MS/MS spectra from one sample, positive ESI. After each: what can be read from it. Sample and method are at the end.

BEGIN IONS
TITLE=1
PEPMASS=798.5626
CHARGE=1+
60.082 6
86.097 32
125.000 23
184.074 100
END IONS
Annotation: [M+H]+ of PC 36:4;O, C44H80NO9P. Estimated probability 0.95. Retention time: 3.6 min.
Fragment ions: 184.074 C5H15NO4P+; 125.000 C2H6O4P+; 86.097 C5H12N+; 60.082 C3H10N+

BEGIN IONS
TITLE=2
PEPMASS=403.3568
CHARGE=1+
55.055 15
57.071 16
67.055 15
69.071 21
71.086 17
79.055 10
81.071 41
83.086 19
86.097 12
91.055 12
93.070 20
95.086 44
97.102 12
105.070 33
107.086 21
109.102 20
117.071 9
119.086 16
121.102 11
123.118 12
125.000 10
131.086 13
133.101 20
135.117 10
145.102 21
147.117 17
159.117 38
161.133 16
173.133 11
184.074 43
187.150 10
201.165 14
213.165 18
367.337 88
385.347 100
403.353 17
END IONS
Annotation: [M+H]+ of C27H46O2; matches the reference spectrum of CC(C)CCCC(C)C1CCC2C3CC4OC45CC(O)CCC5(C)C3CCC12C. Retention time: 3.6 min.
Fragment ions: 385.347 C27H45O+ loss of H2O; 367.337 C27H43+ loss of 2 H2O; 213.165 C16H21+ loss of C11H26O2; 201.165 C15H21+; 187.150 C14H19+; 173.133 C13H17+; 161.133 C12H17+; 159.117 C12H15+; 147.117 C11H15+; 145.102 C11H13+; 135.117 C10H15+; 133.101 C10H13+; 131.086 C10H11+; 123.118 C9H15+; 121.102 C9H13+; 119.086 C9H11+; 117.071 C9H9+; 109.102 C8H13+; 107.086 C8H11+; 105.070 C8H9+; 97.102 C7H13+; 95.086 C7H11+; 93.070 C7H9+; 91.055 C7H7+; 83.086 C6H11+; 81.071 C6H9+; 71.086 C5H11+ from *CCC(C)C; 69.071 C5H9+; 67.055 C5H7+

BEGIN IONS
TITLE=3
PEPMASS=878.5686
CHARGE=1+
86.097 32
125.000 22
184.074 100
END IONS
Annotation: Fragments are those of a phosphatidylcholine. Mass fits PC 44:12, C52H80NO8P, as [M+H]+. Retention time: 3.6 min.
Fragment ions: 184.074 C5H15NO4P+; 125.000 C2H6O4P+; 86.097 C5H12N+

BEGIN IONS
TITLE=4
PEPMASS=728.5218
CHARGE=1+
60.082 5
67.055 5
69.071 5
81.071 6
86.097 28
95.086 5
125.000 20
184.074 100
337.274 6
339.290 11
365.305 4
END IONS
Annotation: phosphatidylcholine; PC 32:3; C40H74NO8P; [M+H]+. Retention time: 3.6 min.
Fragment ions: 339.290 C21H39O3+; 184.074 C5H15NO4P+; 125.000 C2H6O4P+; 95.086 C7H11+; 86.097 C5H12N+; 81.071 C6H9+; 69.071 C5H9+; 67.055 C5H7+; 60.082 C3H10N+

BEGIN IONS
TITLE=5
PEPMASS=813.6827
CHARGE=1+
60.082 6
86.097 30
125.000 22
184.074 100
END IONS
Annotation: [M+H]+ of SM 42:2;O2, C47H93N2O6P (rule-based lipid annotation). Retention time: 3.6 min.
Fragment ions: 184.074 C5H15NO4P+; 125.000 C2H6O4P+; 86.097 C5H12N+; 60.082 C3H10N+

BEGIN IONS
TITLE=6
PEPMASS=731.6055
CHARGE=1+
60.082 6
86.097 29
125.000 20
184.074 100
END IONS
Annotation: Fragments are those of a sphingomyelin. Mass fits SM 36:1;O2, C41H83N2O6P, as [M+H]+. Retention time: 3.6 min.
Fragment ions: 184.074 C5H15NO4P+; 125.000 C2H6O4P+; 86.097 C5H12N+; 60.082 C3H10N+

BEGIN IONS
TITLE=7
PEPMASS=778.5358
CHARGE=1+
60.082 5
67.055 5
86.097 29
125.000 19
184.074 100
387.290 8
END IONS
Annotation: [M+H]+ of PC 36:6, C44H76NO8P (rule-based lipid annotation). Retention time: 3.6 min.
Fragment ions: 184.074 C5H15NO4P+; 125.000 C2H6O4P+; 86.097 C5H12N+; 67.055 C5H7+; 60.082 C3H10N+

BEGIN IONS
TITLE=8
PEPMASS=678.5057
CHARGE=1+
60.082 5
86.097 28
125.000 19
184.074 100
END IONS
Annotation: [M+H]+ of PC 28:0, C36H72NO8P (rule-based lipid annotation). Retention time: 3.6 min.
Fragment ions: 184.074 C5H15NO4P+; 125.000 C2H6O4P+; 86.097 C5H12N+; 60.082 C3H10N+

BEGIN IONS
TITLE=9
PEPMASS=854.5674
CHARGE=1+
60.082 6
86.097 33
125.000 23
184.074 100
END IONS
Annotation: PC 42:10, C50H80NO8P, [M+H]+; phosphatidylcholine by its class-specific fragments. Retention time: 3.6 min.
Fragment ions: 184.074 C5H15NO4P+; 125.000 C2H6O4P+; 86.097 C5H12N+; 60.082 C3H10N+

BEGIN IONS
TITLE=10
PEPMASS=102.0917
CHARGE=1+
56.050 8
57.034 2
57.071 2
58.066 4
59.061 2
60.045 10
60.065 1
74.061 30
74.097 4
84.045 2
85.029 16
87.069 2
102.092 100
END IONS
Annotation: The ion is C5H12NO+. Estimated probability 1.00. Retention time: 3.7 min.
Fragment ions: 102.092 precursor; 74.097 C4H12N+ loss of CO; 74.061 C3H8NO+ loss of C2H4; 60.045 C2H6NO+ loss of C3H6; 58.066 C3H8N+ loss of C2H4O; 57.071 C4H9+ loss of CH3NO; 57.034 C3H5O+ loss of C2H7N; 56.050 C3H6N+ loss of C2H6O

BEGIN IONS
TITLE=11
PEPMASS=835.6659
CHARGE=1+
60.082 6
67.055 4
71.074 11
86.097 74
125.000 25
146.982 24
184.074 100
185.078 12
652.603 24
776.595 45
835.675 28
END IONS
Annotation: The ion is C47H93N2NaO6P+. Estimated probability 0.92. Retention time: 3.7 min.
Fragment ions: 835.675 precursor; 776.595 C44H84NNaO6P+ loss of C3H9N; 652.603 C42H79NNaO2+ loss of C5H14NO4P; 146.982 C2H5NaO4P+; 86.097 C5H12N+; 67.055 C5H7+; 60.082 C3H10N+

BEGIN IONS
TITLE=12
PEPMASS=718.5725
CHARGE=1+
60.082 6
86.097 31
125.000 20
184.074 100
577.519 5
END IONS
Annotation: ether phosphatidylcholine; PC O-32:1; C40H80NO7P; [M+H]+. Sum composition; the individual chains are not resolved. Retention time: 3.7 min.
Fragment ions: 184.074 C5H15NO4P+; 125.000 C2H6O4P+; 86.097 C5H12N+; 60.082 C3H10N+

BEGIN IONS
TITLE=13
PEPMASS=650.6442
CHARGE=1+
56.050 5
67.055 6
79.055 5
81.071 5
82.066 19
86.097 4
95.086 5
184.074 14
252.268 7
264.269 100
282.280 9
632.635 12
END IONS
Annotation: [M+H]+ of Cer 18:1;O2/24:0, C42H83NO3 (rule-based lipid annotation). Double-bond positions are not determined. Retention time: 3.7 min.
Fragment ions: 632.635 C42H82NO2+ loss of H2O; 282.280 C18H36NO+; 264.269 C18H34N+; 95.086 C7H11+; 82.066 C5H8N+; 81.071 C6H9+; 79.055 C6H7+; 67.055 C5H7+; 56.050 C3H6N+

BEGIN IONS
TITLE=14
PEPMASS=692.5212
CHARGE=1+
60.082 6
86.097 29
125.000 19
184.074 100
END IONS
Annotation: Fragments are those of a phosphatidylcholine. Mass fits PC 29:0, C37H74NO8P, as [M+H]+. Retention time: 3.7 min.
Fragment ions: 184.074 C5H15NO4P+; 125.000 C2H6O4P+; 86.097 C5H12N+; 60.082 C3H10N+

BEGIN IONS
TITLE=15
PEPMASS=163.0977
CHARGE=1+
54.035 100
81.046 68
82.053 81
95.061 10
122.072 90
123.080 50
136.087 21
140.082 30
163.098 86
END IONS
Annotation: The ion is C8H11N4+. Estimated probability 1.00. Retention time: 3.8 min.
Fragment ions: 163.098 precursor; 136.087 C7H10N3+ loss of HCN; 123.080 C6H9N3+•; 122.072 C6H8N3+ loss of C2H3N; 95.061 C5H7N2+ loss of C3H4N2; 81.046 C4H5N2+ loss of C4H6N2; 54.035 C3H4N+ loss of C5H7N3

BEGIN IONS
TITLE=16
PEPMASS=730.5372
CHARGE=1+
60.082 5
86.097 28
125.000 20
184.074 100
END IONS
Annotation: Level 3: PC 32:2 | C40H76NO8P | [M+H]+. Only the total of carbons and double bonds is known. Retention time: 3.8 min.
Fragment ions: 184.074 C5H15NO4P+; 125.000 C2H6O4P+; 86.097 C5H12N+; 60.082 C3H10N+

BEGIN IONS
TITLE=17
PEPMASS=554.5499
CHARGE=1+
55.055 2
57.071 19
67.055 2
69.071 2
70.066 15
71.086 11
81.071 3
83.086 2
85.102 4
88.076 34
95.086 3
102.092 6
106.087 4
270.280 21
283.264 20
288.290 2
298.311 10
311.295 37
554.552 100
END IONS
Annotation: The ion is C35H72NO3+. Estimated probability 0.99. Retention time: 3.8 min.
Fragment ions: 554.552 precursor; 311.295 C20H39O2+; 298.311 C19H40NO+; 283.264 C18H35O2+; 270.280 C17H36NO+; 95.086 C7H11+; 85.102 C6H13+; 83.086 C6H11+; 81.071 C6H9+; 71.086 C5H11+; 69.071 C5H9+; 67.055 C5H7+; 57.071 C4H9+; 55.055 C4H7+

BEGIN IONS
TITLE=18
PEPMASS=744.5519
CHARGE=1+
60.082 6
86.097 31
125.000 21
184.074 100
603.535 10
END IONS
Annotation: The ion is C41H79NO8P+. Estimated probability 0.99. Retention time: 3.8 min.
Fragment ions: 184.074 C5H15NO4P+; 125.000 C2H6O4P+; 86.097 C5H12N+; 60.082 C3H10N+

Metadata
Species: Mus musculus
Acquired on: Q Exactive Plus
Study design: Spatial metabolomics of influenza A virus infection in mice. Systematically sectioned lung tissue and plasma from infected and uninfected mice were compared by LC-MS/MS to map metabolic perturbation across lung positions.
Material: lung tissue
Extract: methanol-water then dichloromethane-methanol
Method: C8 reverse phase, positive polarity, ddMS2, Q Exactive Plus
Health: influenza
Treatment: influenza A virus infection
Latitude and longitude as deposited: 35.19 N, 97.44 W
Dataset: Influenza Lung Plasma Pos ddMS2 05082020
